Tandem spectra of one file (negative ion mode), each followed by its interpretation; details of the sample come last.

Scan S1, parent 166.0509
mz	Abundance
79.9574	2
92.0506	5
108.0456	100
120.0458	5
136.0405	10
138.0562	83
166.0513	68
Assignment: [M-H]-, C8H9NO3, Cc1ncc(CO)c(C=O)c1O, Pyridoxal [level 2] Stereochemistry is not determined. (Organoheterocyclic compounds > Pyridines and derivatives). Observed at 57 s. Collision energy 40.
Fragment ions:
  92.0506 C6H6N- (loss of C2H2O3)
  108.0456 C6H6NO- (loss of C2H2O2)
  120.0458 C7H6NO- (loss of CH2O2)
  136.0405 C7H6NO2- (loss of CH2O)
  138.0562 C7H8NO2- (loss of CO)
  166.0513 precursor

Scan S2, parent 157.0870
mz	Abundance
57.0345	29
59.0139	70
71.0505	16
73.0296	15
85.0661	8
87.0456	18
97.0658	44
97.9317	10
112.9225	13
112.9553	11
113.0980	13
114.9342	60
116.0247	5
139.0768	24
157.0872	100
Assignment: Composition C8H13O3-; not identified further. Observed at 62 s. Collision energy 40.
Fragment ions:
  57.0345 C3H5O-
  59.0139 C2H3O2- (loss of C6H10O)
  71.0505 C4H7O- (loss of C4H6O2)
  73.0296 C3H5O2- (loss of C5H8O)
  85.0661 C5H9O- (loss of C3H4O2)
  87.0456 C4H7O2- (loss of C4H6O)
  97.0658 C6H9O- (loss of C2H4O2)
  113.0980 C7H13O- (loss of CO2)
  139.0768 C8H11O2- (loss of H2O)
  157.0872 precursor

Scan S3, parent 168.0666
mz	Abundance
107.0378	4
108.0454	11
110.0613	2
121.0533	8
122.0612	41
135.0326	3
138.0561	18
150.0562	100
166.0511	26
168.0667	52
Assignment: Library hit: pyridoxine; C8H11NO3; [M-H]-; Cc1ncc(CO)c(CO)c1O. Observed at 63 s. Collision energy 30.
Fragment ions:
  108.0454 C6H6NO- (loss of C2H4O2)
  122.0612 C7H8NO- (loss of CH2O2)
  138.0561 C7H8NO2- (loss of CH2O)
  150.0562 C8H8NO2- (loss of H2O)
  168.0667 precursor

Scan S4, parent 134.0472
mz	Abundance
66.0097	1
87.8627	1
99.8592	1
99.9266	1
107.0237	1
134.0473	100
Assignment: Composition C5H4N5-; not identified further. Observed at 71 s. Collision energy 10.

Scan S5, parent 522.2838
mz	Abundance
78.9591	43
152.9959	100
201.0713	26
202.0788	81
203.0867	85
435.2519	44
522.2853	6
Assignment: [M-H]- of LPS 18:1, C24H46NO9P. Observed at 72 s. Collision energy 40.
Fragment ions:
  78.9591 O3P-
  152.9959 C3H6O5P-
  435.2519 C21H40O7P- (loss of C3H5NO2)
  522.2853 precursor

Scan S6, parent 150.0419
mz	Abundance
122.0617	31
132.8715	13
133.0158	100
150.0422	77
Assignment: C5H4N5O-; most likely C5H5N5O as [M-H]-. No structure assigned. Observed at 77 s. Collision energy 30.
Possible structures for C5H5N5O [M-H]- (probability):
  0.15 guanine, Nc1nc(O)c2[nH]cnc2n1
  0.03 Isoguanine, Nc1nc(=O)[nH]c2nc[nH]c12
  0.03 8-Oxo-adenine, Nc1ncnc2nc(O)[nH]c12
  0.79 other

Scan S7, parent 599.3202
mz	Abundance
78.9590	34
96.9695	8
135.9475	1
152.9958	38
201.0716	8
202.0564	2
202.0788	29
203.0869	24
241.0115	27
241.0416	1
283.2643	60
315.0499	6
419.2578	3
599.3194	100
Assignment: Level 3: LPI 18:0 | C27H53O12P | [M-H]-. Observed at 77 s. Collision energy 40.
Fragment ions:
  78.9590 O3P-
  96.9695 H2O4P-
  152.9958 C3H6O5P-
  241.0115 C6H10O8P-
  283.2643 C18H35O2-
  315.0499 C9H16O10P-
  419.2578 C21H40O6P-
  599.3194 precursor

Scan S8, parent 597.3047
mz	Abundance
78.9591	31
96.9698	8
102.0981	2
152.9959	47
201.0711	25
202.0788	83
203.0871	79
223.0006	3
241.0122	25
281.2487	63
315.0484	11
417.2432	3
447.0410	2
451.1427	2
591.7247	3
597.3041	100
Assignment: [M-H]- of LPI 18:1, C27H51O12P (rule-based lipid annotation). Double-bond position and branching are not determined. Observed at 78 s. Collision energy 40.
Fragment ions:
  78.9591 O3P-
  96.9698 H2O4P-
  152.9959 C3H6O5P-
  241.0122 C6H10O8P-
  281.2487 C18H33O2-
  315.0484 C9H16O10P-
  597.3041 precursor

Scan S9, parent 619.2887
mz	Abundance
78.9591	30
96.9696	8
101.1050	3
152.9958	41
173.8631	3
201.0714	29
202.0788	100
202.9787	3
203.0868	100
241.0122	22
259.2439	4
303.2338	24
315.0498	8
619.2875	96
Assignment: Lipid: LPI 20:4 (C29H49O12P, [M-H]-). The chain is known only by its carbons and double bonds. Observed at 79 s. Collision energy 40.
Fragment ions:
  78.9591 O3P-
  96.9696 H2O4P-
  152.9958 C3H6O5P-
  241.0122 C6H10O8P-
  259.2439 C19H31-
  303.2338 C20H31O2-
  315.0498 C9H16O10P-
  619.2875 precursor

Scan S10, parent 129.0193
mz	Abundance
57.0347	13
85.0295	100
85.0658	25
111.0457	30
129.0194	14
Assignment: C5H5O4-; most likely C5H6O4 as [M-H]-. No structure assigned. Observed at 100 s. Collision energy 50.
Fragment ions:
  57.0347 C3H5O- (loss of C2O3)
  85.0295 C4H5O2- (loss of CO2)
  129.0194 precursor
Possible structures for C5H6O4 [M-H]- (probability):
  0.07 CC(O)=CC(=O)C(=O)O
  0.06 Citraconic acid, CC(=CC(=O)O)C(=O)O
  0.03 2-(4-oxooxetan-2-yl)acetic acid, O=C(O)CC1CC(=O)O1
  0.84 other

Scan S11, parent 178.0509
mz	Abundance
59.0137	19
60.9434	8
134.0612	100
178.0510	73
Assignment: C9H8NO3-; most likely C9H9NO3 as [M-H]-. No structure assigned. Observed at 103 s. Collision energy 40.
Fragment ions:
  59.0137 C2H3O2-
  134.0612 C8H8NO- (loss of CO2)
  178.0510 precursor
Possible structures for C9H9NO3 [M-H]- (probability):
  0.30 4-Acetamidobenzoic acid, CC(=O)Nc1ccc(C(=O)O)cc1
  0.05 Hippuric acid, O=C(O)CNC(=O)c1ccccc1
  0.65 other

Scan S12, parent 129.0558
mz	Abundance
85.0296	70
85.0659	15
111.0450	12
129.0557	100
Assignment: Composition C6H9O3-; not identified further. Observed at 104 s. Collision energy 30.
Fragment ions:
  85.0296 C4H5O2- (loss of C2H4O)
  85.0659 C5H9O- (loss of CO2)
  111.0450 C6H7O2- (loss of H2O)
  129.0557 precursor

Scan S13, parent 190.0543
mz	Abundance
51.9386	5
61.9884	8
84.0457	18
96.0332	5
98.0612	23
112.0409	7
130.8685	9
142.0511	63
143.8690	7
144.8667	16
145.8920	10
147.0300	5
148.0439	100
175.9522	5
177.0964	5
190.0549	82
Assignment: C7H13NO3S, seen as [M-H]-. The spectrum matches N-acetyl-dl-methionine, CSCCC(NC(C)=O)C(=O)O (MSI level 2). Belongs to Carboxylic acids and derivatives. Observed at 105 s. Collision energy 30.
Fragment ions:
  84.0457 C4H6NO-
  98.0612 C5H8NO- (loss of C2H4O2S)
  112.0409 C5H6NO2- (loss of C2H6OS)
  142.0511 C6H8NO3- (loss of CH4S)
  148.0439 C5H10NO2S- (loss of C2H2O)
  190.0549 precursor

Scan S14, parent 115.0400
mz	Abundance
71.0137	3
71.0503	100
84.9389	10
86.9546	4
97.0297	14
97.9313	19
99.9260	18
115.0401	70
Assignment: C5H7O3-; most likely C5H8O3 as [M-H]-. No structure assigned. Observed at 131 s. Collision energy 40.
Fragment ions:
  71.0503 C4H7O- (loss of CO2)
  97.0297 C5H5O2- (loss of H2O)
  115.0401 precursor
Possible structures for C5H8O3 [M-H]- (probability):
  0.33 Levulinic acid, CC(=O)CCC(=O)O
  0.15 5-oxopentanoate, O=CCCCC(=O)O
  0.52 other

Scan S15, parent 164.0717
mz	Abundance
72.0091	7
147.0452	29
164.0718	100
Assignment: [M-H]- of C9H11NO2: Phenylalanine, NC(Cc1ccccc1)C(=O)O, or an isomer much like it. Likely class: Carboxylic acids and derivatives. Observed at 132 s. Collision energy 10.
Fragment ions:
  72.0091 C2H2NO2- (loss of C7H8)
  147.0452 C9H7O2- (loss of NH3)
  164.0718 precursor
Possible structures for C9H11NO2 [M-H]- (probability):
  0.48 Phenylalanine, NC(Cc1ccccc1)C(=O)O
  0.52 other

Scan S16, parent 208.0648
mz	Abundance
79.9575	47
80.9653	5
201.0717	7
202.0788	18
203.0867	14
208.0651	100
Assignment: 3[N-Morpholino]propane sulfonic acid, O=S(=O)(O)CCCN1CCOCC1; C7H15NO4S, [M-H]-. No standard was run. Likely class: Oxazinanes. Observed at 134 s. Collision energy 40.
Fragment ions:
  80.9653 HO3S-
  208.0651 precursor
Possible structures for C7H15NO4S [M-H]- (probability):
  0.94 3[N-Morpholino]propane sulfonic acid, O=S(=O)(O)CCCN1CCOCC1
  0.06 other

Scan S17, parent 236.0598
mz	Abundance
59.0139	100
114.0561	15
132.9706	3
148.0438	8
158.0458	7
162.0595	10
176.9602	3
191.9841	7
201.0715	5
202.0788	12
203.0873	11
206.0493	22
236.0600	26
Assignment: C8H14NO5S-; most likely C8H15NO5S as [M-H]-. No structure assigned. Observed at 146 s. Collision energy 40.
Fragment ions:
  59.0139 C2H3O2-
  114.0561 C5H8NO2-
  148.0438 C5H10NO2S- (loss of C3H4O3)
  158.0458 C6H8NO4- (loss of C2H6OS)
  162.0595 C6H12NO2S- (loss of C2H2O3)
  206.0493 C7H12NO4S- (loss of CH2O)
  236.0600 precursor
Possible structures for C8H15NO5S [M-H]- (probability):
  0.20 CSCCC(NC(=O)C(O)CO)C(=O)O (in silico)
  0.80 other

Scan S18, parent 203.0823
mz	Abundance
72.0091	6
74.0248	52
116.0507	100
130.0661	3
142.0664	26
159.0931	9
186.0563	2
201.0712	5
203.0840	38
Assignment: Putatively Tryptophan (C11H12N2O2, [M-H]-): NC(Cc1c[nH]c2ccccc12)C(=O)O No standard was run, so an isomer is possible. Compound class: Organoheterocyclic compounds > Indoles and derivatives. Observed at 148 s. Collision energy 60.
Fragment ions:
  72.0091 C2H2NO2-
  74.0248 C2H4NO2- glycinate
  116.0507 C8H6N- (loss of C3H5NO2)
  130.0661 C9H8N- (loss of C2H3NO2)
  142.0664 C10H8N- (loss of CH3NO2)
  159.0931 C10H11N2- (loss of CO2)
  186.0563 C11H8NO2- (loss of NH3)

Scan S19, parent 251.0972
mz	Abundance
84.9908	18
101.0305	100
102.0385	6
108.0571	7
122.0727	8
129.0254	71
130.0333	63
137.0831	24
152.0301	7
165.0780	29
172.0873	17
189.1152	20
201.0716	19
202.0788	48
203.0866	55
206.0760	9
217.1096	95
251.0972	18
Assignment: Level 4: C11H15N4OS-. Observed at 153 s. Collision energy 40.
Fragment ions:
  102.0385 C4H8NS-
  108.0571 C5H6N3-
  122.0727 C6H8N3-
  130.0333 C5H8NOS-
  137.0831 C6H9N4-
  165.0780 C7H9N4O- (loss of C4H6S)
  172.0873 C10H10N3- (loss of CH5NOS)
  189.1152 C10H13N4- (loss of CH2OS)
  206.0760 C10H12N3S- (loss of CH3NO)
  217.1096 C11H13N4O- (loss of H2S)
  251.0972 precursor

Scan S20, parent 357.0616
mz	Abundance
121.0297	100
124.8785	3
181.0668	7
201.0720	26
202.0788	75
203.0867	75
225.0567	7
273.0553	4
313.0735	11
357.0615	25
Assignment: Best ion formula, uncertain: C18H13O8-. Observed at 156 s. Collision energy 40.
Fragment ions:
  121.0297 C7H5O2-
  181.0668 C13H9O-
  225.0567 C14H9O3-
  357.0615 precursor
Possible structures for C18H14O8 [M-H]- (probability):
  0.18 Dibenzoyl-tartaric acid, O=C(OC(C(=O)O)C(OC(=O)c1ccccc1)C(=O)O)c1ccccc1
  0.18 4-[2-(4-carboxybenzoyl)oxyethoxycarbonyl]benzoic acid, O=C(O)c1ccc(C(=O)OCCOC(=O)c2ccc(C(=O)O)cc2)cc1
  0.03 3-[2-(3-carboxybenzoyl)oxyethoxycarbonyl]benzoic acid, O=C(O)c1cccc(C(=O)OCCOC(=O)c2cccc(C(=O)O)c2)c1
  0.61 other

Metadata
Acquired on: Thermo Orbitrap Exploris 120
Preparation in this study: Cells extracted with cold 80% methanol, sonicated, dried under nitrogen and reconstituted. HILIC ( Atlantis Premier BEH Z-HILIC) on Orbitrap Exploris 120, negative ESI, m/z 70-1050, MS2 HCD.
Run type: pooled QC
Run details: material: Colon; chromatography: HILIC; Atlantis Premier BEH Z-HILIC Column (2.1 × 100 mm, 1.7 μm)
Project: Metabolic Flux Analysis of Glycolysis and the Pentose Phosphate Pathway Using U-¹³C-Glucose Stable Isotope Tracing in WT type and TIGAR-knockout HIEC-6 cells
